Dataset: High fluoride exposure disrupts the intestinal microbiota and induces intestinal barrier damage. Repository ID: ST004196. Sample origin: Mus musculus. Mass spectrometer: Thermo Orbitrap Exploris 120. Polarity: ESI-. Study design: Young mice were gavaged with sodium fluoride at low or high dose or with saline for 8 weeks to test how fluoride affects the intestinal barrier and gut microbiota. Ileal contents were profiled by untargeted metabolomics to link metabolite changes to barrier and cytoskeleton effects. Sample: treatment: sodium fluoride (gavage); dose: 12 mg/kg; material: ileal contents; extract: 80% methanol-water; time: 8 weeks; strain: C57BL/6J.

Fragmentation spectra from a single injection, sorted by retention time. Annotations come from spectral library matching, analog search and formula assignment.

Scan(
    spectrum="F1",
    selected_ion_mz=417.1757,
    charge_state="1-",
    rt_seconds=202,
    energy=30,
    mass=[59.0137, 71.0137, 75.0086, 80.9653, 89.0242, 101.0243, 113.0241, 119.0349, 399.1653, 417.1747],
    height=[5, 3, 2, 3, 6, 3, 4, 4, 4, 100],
    assignment=["C2H3O2-", "C3H3O2-", "C2H3O3-", "", "C3H5O3-", "C4H5O3-", "C5H5O3-", "C4H7O4-", "C19H27O9- loss of H2O", "C19H29O10- precursor"]
)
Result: Likely formula C19H30O10 ([M-H]-, ion C19H29O10-). Confidence 0.92.

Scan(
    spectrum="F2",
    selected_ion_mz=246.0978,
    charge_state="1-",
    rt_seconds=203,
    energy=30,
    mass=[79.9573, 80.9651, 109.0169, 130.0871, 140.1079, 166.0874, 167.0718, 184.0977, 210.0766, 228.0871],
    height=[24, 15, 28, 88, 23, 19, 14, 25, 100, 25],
    assignment=["", "", "C5H3NO2-•", "C6H12NO2-", "C8H14NO-", "C9H12NO2- loss of CH4O4", "C9H11O3- loss of CH5NO3", "C9H14NO3- loss of CH2O3", "C10H12NO4- loss of 2 H2O", "C10H14NO5- loss of H2O"]
)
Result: Likely formula C10H17NO6 ([M-H]-, ion C10H16NO6-). Likely class: Carboxylic acids and derivatives. Confidence 0.98.
Possible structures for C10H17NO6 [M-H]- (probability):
  CCC(C)C(NC(=O)CC(O)C(=O)O)C(=O)O 0.23
  CCC(C)C(NC(=O)C(O)CC(=O)O)C(=O)O (in silico) 0.05
  other 0.72

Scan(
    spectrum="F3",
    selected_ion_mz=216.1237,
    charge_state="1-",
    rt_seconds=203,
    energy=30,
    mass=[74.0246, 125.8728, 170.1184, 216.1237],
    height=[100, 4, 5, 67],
    assignment=["C2H4NO2-", "", "C9H16NO2- loss of CH2O2", "C10H18NO4- precursor"]
)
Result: Likely formula C10H19NO4 ([M-H]-, ion C10H18NO4-). Likely class: Carboxylic acids and derivatives. Confidence 1.00.
Possible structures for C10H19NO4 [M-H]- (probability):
  2-(7-hydroxyoctanoylamino)acetic acid, CC(O)CCCCCC(=O)NCC(=O)O (in silico) 0.21
  other 0.79

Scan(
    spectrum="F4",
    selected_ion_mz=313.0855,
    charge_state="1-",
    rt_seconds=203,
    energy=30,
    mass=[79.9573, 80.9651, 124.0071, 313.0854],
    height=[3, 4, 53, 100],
    assignment=["", "HO3S-", "C2H6NO3S-", "C13H17N2O5S- precursor"]
)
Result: Likely formula C13H18N2O5S ([M-H]-, ion C13H17N2O5S-). Confidence 1.00.
Possible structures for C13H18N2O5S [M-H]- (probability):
  2-[(2-acetamido-3-phenylpropanoyl)amino]ethanesulfonic acid, CC(=O)NC(Cc1ccccc1)C(=O)NCCS(=O)(=O)O (in silico) 0.15
  other 0.85

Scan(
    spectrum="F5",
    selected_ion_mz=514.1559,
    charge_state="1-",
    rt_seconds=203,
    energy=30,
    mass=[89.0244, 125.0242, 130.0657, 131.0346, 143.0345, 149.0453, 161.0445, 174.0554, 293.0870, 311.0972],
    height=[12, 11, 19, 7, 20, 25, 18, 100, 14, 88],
    assignment=["C3H5O3-", "C6H5O3-", "C9H8N-", "C5H7O4-", "C6H7O4-", "C5H9O5-", "C6H9O5-", "C10H8NO2-", "C11H17O9-", "C11H19O10-"]
)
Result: Composition C22H28NO13-; not identified further. Likely class: Indoles and derivatives. Confidence 0.94.

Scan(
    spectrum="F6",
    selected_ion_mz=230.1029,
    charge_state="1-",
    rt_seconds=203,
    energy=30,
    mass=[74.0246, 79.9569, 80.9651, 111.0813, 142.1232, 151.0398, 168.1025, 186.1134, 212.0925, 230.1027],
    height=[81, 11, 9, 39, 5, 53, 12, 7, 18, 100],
    assignment=["C2H4NO2-", "", "", "C7H11O-", "C8H16NO- loss of C2O4", "", "C9H14NO2- loss of CH2O3", "C9H16NO3- loss of CO2", "C10H14NO4- loss of H2O", "C10H16NO5- precursor"]
)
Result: C10H17NO5, [M-H]-: Suberyl glycine or an isomer (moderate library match). OC(=O)CNC(=O)CCCCCCC(=O)O

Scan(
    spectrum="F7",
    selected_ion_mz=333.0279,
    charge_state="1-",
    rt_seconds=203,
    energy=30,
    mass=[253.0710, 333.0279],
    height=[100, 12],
    assignment=["C12H13O6- loss of SO3", "C12H13O9S- precursor"]
)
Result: Likely formula C12H14O9S ([M-H]-, ion C12H13O9S-). Confidence 0.99.
Possible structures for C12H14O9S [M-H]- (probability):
  O=C(C=Cc1ccc(O)c(O)c1)OCC(CO)OS(=O)(=O)O (in silico) 0.07
  O=C(C=Cc1ccc(O)c(O)c1)OCC(O)COS(=O)(=O)O (in silico) 0.05
  other 0.88

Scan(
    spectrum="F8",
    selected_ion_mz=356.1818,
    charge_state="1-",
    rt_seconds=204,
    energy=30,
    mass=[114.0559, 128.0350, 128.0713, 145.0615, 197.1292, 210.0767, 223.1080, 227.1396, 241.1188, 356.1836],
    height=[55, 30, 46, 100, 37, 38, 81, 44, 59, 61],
    assignment=["C5H8NO2-", "C5H6NO3-", "C6H10NO2-", "C5H9N2O3-", "C10H17N2O2-", "C10H12NO4-", "C11H15N2O3-", "C11H19N2O3-", "C11H17N2O4-", "C16H26N3O6- precursor"]
)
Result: Likely formula C16H27N3O6 ([M-H]-, ion C16H26N3O6-). Likely class: Carboxylic acids and derivatives. Confidence 0.99.
Possible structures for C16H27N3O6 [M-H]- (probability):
  Glu-Leu-Pro, CC(C)CC(NC(=O)C(N)CCC(=O)O)C(=O)N1CCCC1C(=O)O 0.09
  Glu-Ile-Pro, CCC(C)C(NC(=O)C(N)CCC(=O)O)C(=O)N1CCCC1C(=O)O 0.06
  other 0.85

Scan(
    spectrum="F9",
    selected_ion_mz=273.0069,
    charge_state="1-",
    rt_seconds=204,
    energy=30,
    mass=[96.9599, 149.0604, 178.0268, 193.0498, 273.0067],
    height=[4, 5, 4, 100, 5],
    assignment=["HO4S-", "C9H9O2-", "", "C10H9O4- loss of SO3", "C10H9O7S- precursor"]
)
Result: Likely formula C10H10O7S ([M-H]-, ion C10H9O7S-). Likely class: Cinnamic acids and derivatives. Confidence 1.00.
Possible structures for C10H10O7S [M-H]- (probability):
  ferulic acid 4-sulfate, COc1cc(C=CC(=O)O)ccc1OS(=O)(=O)O 0.48
  Isoferulic acid 3-sulfate, COc1ccc(C=CC(=O)O)cc1OS(=O)(=O)O 0.09
  other 0.43

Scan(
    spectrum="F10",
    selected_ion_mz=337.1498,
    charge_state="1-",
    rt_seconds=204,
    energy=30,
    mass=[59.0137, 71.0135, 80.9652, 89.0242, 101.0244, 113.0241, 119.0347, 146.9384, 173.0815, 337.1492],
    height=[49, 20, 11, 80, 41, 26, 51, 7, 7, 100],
    assignment=["C2H3O2-", "C3H3O2-", "", "C3H5O3-", "C4H5O3-", "C5H5O3-", "C4H7O4-", "", "C8H13O4-", "C14H25O9- precursor"]
)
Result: Composition C14H25O9-; not identified further. Confidence 0.97.

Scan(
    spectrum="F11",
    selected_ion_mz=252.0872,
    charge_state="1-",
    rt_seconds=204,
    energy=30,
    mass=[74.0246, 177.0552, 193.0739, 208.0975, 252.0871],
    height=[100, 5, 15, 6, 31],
    assignment=["C2H4NO2-", "C10H9O3- loss of C2H5NO2", "C10H11NO3-•", "C11H14NO3- loss of CO2", "C12H14NO5- precursor"]
)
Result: Likely formula C12H15NO5 ([M-H]-, ion C12H14NO5-). Confidence 1.00.
Possible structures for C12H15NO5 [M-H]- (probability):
  2-[3-(3-hydroxy-4-methoxyphenyl)propanoylamino]acetic acid, COc1ccc(CCC(=O)NCC(=O)O)cc1O (in silico) 0.07
  2-[3-(4-hydroxy-3-methoxyphenyl)propanoylamino]acetic acid, COc1cc(CCC(=O)NCC(=O)O)ccc1O (in silico) 0.04
  other 0.89

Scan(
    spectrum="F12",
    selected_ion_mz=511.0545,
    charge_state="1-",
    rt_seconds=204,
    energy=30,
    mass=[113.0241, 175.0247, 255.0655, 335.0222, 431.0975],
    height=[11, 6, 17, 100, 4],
    assignment=["C5H5O3-", "C6H7O6-", "C15H11O4-", "C15H11O7S-", "C21H19O10- loss of SO3"]
)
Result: Likely formula C21H20O13S ([M-H]-, ion C21H19O13S-). Confidence 0.86.

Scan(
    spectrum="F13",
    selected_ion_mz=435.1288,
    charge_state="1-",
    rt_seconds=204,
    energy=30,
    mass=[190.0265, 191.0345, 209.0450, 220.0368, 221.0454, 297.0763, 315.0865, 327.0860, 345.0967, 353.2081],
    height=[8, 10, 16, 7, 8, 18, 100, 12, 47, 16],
    assignment=["", "C10H7O4-", "C10H9O5-", "", "C11H9O5-", "C17H13O5-", "C17H15O6-", "C18H15O6-", "C18H17O7- loss of C3H6O3", ""]
)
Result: Level 2: Coatlin A | C21H24O10 | [M-H]- | O=C(c1ccc(O)c(C2OC(CO)C(O)C(O)C2O)c1O)C(O)Cc1ccc(O)cc1. Class: Phenylpropanoids and polyketides > Linear 1,3-diarylpropanoids.

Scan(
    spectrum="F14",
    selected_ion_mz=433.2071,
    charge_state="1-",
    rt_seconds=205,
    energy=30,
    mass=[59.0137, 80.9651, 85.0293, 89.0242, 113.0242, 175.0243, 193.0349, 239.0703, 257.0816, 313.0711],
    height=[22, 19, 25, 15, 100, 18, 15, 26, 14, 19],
    assignment=["C2H3O2-", "", "C4H5O2-", "C3H5O3-", "C5H5O3-", "C6H7O6-", "C6H9O7-", "", "", ""]
)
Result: Composition C20H33O10-; not identified further. Confidence 0.93.

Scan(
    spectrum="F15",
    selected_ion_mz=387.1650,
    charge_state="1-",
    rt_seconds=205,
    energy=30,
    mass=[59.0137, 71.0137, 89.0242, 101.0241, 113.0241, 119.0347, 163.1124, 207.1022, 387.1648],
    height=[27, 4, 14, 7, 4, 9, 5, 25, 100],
    assignment=["C2H3O2-", "C3H3O2-", "C3H5O3-", "C4H5O3-", "C5H5O3-", "C4H7O4-", "C11H15O-", "C12H15O3-", "C18H27O9- precursor"]
)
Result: Composition C18H27O9-; not identified further. Likely class: Fatty Acyls. Confidence 1.00.

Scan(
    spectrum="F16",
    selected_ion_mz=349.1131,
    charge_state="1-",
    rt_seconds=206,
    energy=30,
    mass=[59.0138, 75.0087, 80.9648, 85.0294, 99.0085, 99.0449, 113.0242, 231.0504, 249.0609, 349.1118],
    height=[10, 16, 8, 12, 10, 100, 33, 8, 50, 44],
    assignment=["C2H3O2-", "C2H3O3-", "", "C4H5O2-", "C4H3O3-", "C5H7O2-", "C5H5O3-", "C9H11O7-", "C9H13O8-", "C14H21O10- precursor"]
)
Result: Composition C14H21O10-; not identified further. Confidence 1.00.

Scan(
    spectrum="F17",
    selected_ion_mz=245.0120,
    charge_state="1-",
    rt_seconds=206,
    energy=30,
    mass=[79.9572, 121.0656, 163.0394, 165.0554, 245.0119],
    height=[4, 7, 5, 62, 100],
    assignment=["", "C8H9O-", "C9H7O3- loss of H2O3S", "C9H9O3- loss of SO3", "C9H9O6S- precursor"]
)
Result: Likely formula C9H10O6S ([M-H]-, ion C9H9O6S-). Confidence 0.99.
Possible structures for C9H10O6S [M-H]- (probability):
  2-[4-(sulfooxy)phenyl]propanoic acid, CC(C(=O)O)c1ccc(OS(=O)(=O)O)cc1 0.13
  3-[4-(sulfooxy)phenyl]propanoic acid, O=C(O)CCc1ccc(OS(=O)(=O)O)cc1 0.12
  3-(3-Hydroxyphenyl)propionic acid sulfate, O=C(O)CCc1cccc(OS(=O)(=O)O)c1 0.11
  other 0.64

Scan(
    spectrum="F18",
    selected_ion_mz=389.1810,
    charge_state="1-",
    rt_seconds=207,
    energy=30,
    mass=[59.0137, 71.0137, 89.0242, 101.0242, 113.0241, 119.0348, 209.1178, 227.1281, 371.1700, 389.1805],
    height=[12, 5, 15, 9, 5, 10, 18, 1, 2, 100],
    assignment=["C2H3O2-", "C3H3O2-", "C3H5O3-", "C4H5O3-", "C5H5O3-", "C4H7O4-", "C12H17O3-", "C12H19O4-", "C18H27O8- loss of H2O", "C18H29O9- precursor"]
)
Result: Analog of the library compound (CC1=C(COC2OC(CO)C(O)C(O)C2O)C(C(CO)C(=O)O)CC1); mass difference +28.0313, +C2H4. 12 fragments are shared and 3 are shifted. So [M-H]- of C18H30O9. Treat the relationship as a lead only.

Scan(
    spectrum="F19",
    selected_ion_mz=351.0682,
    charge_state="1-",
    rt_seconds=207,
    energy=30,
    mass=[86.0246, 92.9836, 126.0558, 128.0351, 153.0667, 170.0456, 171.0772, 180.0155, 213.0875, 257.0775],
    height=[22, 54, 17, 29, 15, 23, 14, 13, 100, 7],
    assignment=["C3H4NO2-", "", "C6H8NO2-", "C5H6NO3-", "C7H9N2O2-", "C7H8NO4-", "C7H11N2O3-", "C5H10NO2S2-", "C9H13N2O4-", ""]
)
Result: Likely formula C12H20N2O6S2 ([M-H]-, ion C12H19N2O6S2-). Likely class: Carboxylic acids and derivatives. Confidence 0.99.

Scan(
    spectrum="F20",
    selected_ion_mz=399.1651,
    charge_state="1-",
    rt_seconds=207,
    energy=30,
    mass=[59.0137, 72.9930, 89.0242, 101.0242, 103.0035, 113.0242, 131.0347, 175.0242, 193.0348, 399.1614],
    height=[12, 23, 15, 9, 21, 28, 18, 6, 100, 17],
    assignment=["C2H3O2-", "C2HO3-", "C3H5O3-", "C4H5O3-", "C3H3O4-", "C5H5O3-", "C5H7O4-", "C6H7O6-", "C6H9O7-", "C19H27O9- precursor"]
)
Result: Likely formula C19H28O9 ([M-H]-, ion C19H27O9-). Confidence 0.96.

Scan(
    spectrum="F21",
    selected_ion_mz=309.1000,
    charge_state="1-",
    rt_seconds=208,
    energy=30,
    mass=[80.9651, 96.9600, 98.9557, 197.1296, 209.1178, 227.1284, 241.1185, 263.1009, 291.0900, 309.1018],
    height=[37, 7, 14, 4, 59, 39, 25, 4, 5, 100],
    assignment=["HO3S-", "HO4S-", "", "", "C12H17O3- loss of H4O4S", "C12H19O4- loss of H2O3S", "", "", "C12H19O6S- loss of H2O", "C12H21O7S- precursor"]
)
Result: Likely formula C12H22O7S ([M-H]-, ion C12H21O7S-). Confidence 0.98.

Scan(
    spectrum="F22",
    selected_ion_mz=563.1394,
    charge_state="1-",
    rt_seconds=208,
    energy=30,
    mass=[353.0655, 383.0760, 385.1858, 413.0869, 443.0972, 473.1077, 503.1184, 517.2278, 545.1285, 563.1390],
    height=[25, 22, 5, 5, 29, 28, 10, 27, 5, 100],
    assignment=["C19H13O7-", "C20H15O8-", "", "C21H17O9-", "C22H19O10-", "C23H21O11- loss of C3H6O3", "C24H23O12- loss of C2H4O2", "", "C26H25O13- loss of H2O", "C26H27O14- precursor"]
)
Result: Composition C26H27O14-; not identified further. Confidence 1.00.

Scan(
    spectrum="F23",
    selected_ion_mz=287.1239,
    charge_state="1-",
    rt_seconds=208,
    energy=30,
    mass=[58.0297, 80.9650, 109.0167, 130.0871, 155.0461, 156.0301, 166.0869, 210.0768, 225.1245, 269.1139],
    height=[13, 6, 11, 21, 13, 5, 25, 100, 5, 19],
    assignment=["C2H4NO-", "", "C5H3NO2-•", "C6H12NO2-", "C6H7N2O3-", "C6H6NO4-", "C9H12NO2-", "C10H12NO4- loss of C2H7NO2", "C11H17N2O3- loss of CH2O3", "C12H17N2O5- loss of H2O"]
)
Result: Composition C12H19N2O6-; not identified further. Confidence 1.00.

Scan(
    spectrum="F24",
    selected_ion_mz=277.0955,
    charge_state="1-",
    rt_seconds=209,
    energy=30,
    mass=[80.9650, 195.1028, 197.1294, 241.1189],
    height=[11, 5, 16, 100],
    assignment=["", "C11H15O3- loss of H3ClN2O", "C10H17N2O2- loss of CHClO2", "C11H17N2O4- loss of HCl"]
)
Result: Likely formula C11H18N2O4 ([M+Cl]-, ion C11H18ClN2O4-). Another ion of the same compound would help confirm this. Confidence 0.92.

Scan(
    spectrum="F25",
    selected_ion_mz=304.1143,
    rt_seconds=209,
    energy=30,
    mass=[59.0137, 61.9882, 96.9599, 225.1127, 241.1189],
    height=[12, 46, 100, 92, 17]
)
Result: No confident match or formula.

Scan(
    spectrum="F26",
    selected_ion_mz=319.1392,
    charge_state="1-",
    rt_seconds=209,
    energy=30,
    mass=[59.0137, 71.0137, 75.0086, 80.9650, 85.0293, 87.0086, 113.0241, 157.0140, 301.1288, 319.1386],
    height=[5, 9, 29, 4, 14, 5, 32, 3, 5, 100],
    assignment=["C2H3O2-", "C3H3O2-", "C2H3O3-", "", "C4H5O2-", "C3H3O3-", "C5H5O3-", "C6H5O5-", "C14H21O7- loss of H2O", "C14H23O8- precursor"]
)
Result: Likely formula C14H24O8 ([M-H]-, ion C14H23O8-). Confidence 0.97.

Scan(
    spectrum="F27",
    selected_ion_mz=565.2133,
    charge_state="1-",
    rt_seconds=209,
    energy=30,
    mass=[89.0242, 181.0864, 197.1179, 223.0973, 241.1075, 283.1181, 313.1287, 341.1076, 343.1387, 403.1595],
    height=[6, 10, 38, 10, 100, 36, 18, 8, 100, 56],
    assignment=["C3H5O3-", "C10H13O3-", "C11H17O3-", "C12H15O4-", "C12H17O5-", "C14H19O6-", "C15H21O7-", "C12H21O11-", "C16H23O8-", "C18H27O10-"]
)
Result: Composition C24H37O15-; not identified further. Confidence 0.98.

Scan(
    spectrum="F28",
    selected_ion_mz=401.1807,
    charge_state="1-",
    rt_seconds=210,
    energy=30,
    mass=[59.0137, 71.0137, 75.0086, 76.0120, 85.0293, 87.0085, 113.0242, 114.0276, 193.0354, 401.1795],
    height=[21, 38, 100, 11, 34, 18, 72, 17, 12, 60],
    assignment=["C2H3O2-", "C3H3O2-", "C2H3O3-", "", "C4H5O2-", "C3H3O3-", "C5H5O3-", "", "C6H9O7-", "C19H29O9- precursor"]
)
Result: Likely formula C19H30O9 ([M-H]-, ion C19H29O9-). Confidence 0.95.

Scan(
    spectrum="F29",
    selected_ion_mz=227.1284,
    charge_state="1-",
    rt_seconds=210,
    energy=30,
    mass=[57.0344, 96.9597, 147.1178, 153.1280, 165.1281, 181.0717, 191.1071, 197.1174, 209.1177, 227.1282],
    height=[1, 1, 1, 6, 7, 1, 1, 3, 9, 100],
    assignment=["C3H5O-", "", "C11H15- loss of CH4O4", "C10H17O- loss of C2H2O3", "C11H17O- loss of CH2O3", "", "C12H15O2- loss of 2 H2O", "C11H17O3- loss of CH2O", "C12H17O3- loss of H2O", "C12H19O4- precursor"]
)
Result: Composition C12H19O4-; not identified further. Confidence 1.00.

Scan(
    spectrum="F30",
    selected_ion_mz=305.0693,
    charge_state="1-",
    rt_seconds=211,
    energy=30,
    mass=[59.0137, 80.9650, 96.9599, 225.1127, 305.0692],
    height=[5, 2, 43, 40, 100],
    assignment=["C2H3O2-", "HO3S-", "HO4S-", "C12H17O4- loss of SO3", "C12H17O7S- precursor"]
)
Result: Likely formula C12H18O7S ([M-H]-, ion C12H17O7S-). Confidence 0.99.
Possible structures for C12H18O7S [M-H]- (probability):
  Sulfo jasmonate, O=C(O)CC1CCC(=O)C1CC=CCCOS(=O)(=O)O 0.30
  CC(C=CCC1C(=O)CCC1CC(=O)O)OS(=O)(=O)O 0.07
  other 0.63

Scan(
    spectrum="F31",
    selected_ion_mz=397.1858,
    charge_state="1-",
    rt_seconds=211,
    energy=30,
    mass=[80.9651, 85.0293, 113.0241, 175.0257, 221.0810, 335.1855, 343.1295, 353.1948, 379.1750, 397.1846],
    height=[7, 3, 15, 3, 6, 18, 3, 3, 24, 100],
    assignment=["", "C4H5O2-", "C5H5O3-", "", "C12H13O4-", "C19H27O5- loss of CH2O3", "", "", "C20H27O7- loss of H2O", "C20H29O8- precursor"]
)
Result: Likely formula C20H30O8 ([M-H]-, ion C20H29O8-). Confidence 0.85.

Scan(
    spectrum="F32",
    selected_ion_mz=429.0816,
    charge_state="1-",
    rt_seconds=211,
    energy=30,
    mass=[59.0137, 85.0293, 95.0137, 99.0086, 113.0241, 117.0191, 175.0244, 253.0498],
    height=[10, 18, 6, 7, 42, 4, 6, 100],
    assignment=["C2H3O2-", "C4H5O2-", "C5H3O2-", "C4H3O3-", "C5H5O3-", "C4H5O4-", "C6H7O6-", "C15H9O4-"]
)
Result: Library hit: 3,4,5-trihydroxy-6-(5-hydroxy-4-oxo-2-phenylchromen-7-yl)oxyoxane-2-carboxylic acid; C21H18O10; [M-H]-; O=C(O)C1OC(Oc2cc(O)c3c(=O)cc(-c4ccccc4)oc3c2)C(O)C(O)C1O. The spectrum does not separate it from Chrysophanol glucuronide (Cc1cc(O)c2c(c1)C(=O)c1cccc(OC3OC(C(=O)O)C(O)C(O)C3O)c1C2=O).

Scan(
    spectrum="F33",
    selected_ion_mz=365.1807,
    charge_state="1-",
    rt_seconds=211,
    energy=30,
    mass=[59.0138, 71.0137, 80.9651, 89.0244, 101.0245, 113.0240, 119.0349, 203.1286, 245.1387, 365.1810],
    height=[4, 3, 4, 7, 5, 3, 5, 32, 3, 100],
    assignment=["C2H3O2-", "C3H3O2-", "", "C3H5O3-", "C4H5O3-", "C5H5O3-", "C4H7O4-", "C10H19O4-", "C12H21O5-", "C16H29O9- precursor"]
)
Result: Composition C16H29O9-; not identified further. Confidence 1.00.

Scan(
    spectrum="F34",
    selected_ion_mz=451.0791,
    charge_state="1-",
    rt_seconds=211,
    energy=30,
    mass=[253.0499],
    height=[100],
    assignment=["C15H9O4-"]
)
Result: Likely formula C21H20O9 ([M+Cl]-, ion C21H20ClO9-). Confidence 0.96.
Possible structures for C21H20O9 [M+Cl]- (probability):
  Daidzin, O=c1c(-c2ccc(O)cc2)coc2cc(OC3OC(CO)C(O)C(O)C3O)ccc12 0.10
  O=c1cc(-c2ccccc2)oc2cc(OC3OC(CO)C(O)C(O)C3O)cc(O)c12 0.06
  Toringin, O=c1cc(-c2ccccc2)oc2cc(O)cc(OC3OC(CO)C(O)C(O)C3O)c12 0.03
  other 0.81

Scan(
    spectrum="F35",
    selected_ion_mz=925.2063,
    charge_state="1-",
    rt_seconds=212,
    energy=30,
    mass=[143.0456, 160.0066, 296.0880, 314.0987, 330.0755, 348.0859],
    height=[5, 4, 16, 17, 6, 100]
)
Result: Not annotated.

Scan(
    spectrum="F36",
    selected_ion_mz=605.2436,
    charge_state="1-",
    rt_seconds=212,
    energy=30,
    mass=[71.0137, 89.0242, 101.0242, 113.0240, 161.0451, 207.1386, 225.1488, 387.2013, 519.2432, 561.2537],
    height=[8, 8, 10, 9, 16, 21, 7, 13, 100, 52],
    assignment=["C3H3O2-", "C3H5O3-", "C4H5O3-", "C5H5O3-", "C6H9O5-", "C13H19O2-", "C13H21O3-", "C19H31O8-", "C24H39O12- loss of C3H2O3", "C26H41O13- loss of CO2"]
)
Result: Composition C27H41O15-; not identified further. Confidence 1.00.

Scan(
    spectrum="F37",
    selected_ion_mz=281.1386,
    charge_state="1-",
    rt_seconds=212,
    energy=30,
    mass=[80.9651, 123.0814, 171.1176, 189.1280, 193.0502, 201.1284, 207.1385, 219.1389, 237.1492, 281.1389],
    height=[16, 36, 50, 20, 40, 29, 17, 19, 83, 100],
    assignment=["", "C8H11O-", "C13H15-", "C13H17O- loss of C2H4O4", "C10H9O4- loss of C5H12O", "C14H17O- loss of CH4O4", "C13H19O2- loss of C2H2O3", "C14H19O2- loss of CH2O3", "C14H21O3- loss of CO2", "C15H21O5- precursor"]
)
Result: Likely formula C15H22O5 ([M-H]-, ion C15H21O5-). Confidence 0.99.
Possible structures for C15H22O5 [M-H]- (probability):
  CC(C=CC1(O)C2(C)COC1(C)CC(O)C2)=CC(=O)O 0.48
  other 0.52

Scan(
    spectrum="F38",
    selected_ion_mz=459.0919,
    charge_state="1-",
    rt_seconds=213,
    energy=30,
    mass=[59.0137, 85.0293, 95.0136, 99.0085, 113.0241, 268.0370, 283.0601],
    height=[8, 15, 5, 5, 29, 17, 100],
    assignment=["C2H3O2-", "C4H5O2-", "C5H3O2-", "C4H3O3-", "C5H5O3-", "C15H8O5-•", "C16H11O5-"]
)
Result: Likely formula C22H20O11 ([M-H]-, ion C22H19O11-). Likely class: Flavonoids. Confidence 0.99.
Possible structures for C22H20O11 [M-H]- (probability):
  Wogonoside, COc1c(OC2OC(C(=O)O)C(O)C(O)C2O)cc(O)c2c(=O)cc(-c3ccccc3)oc12 0.20
  Oroxyloside, COc1c(OC2OC(C(=O)O)C(O)C(O)C2O)cc2oc(-c3ccccc3)cc(=O)c2c1O 0.09
  COc1c(O)c(OC2OC(C(=O)O)C(O)C(O)C2O)cc2oc(-c3ccccc3)cc(=O)c12 0.04
  other 0.67
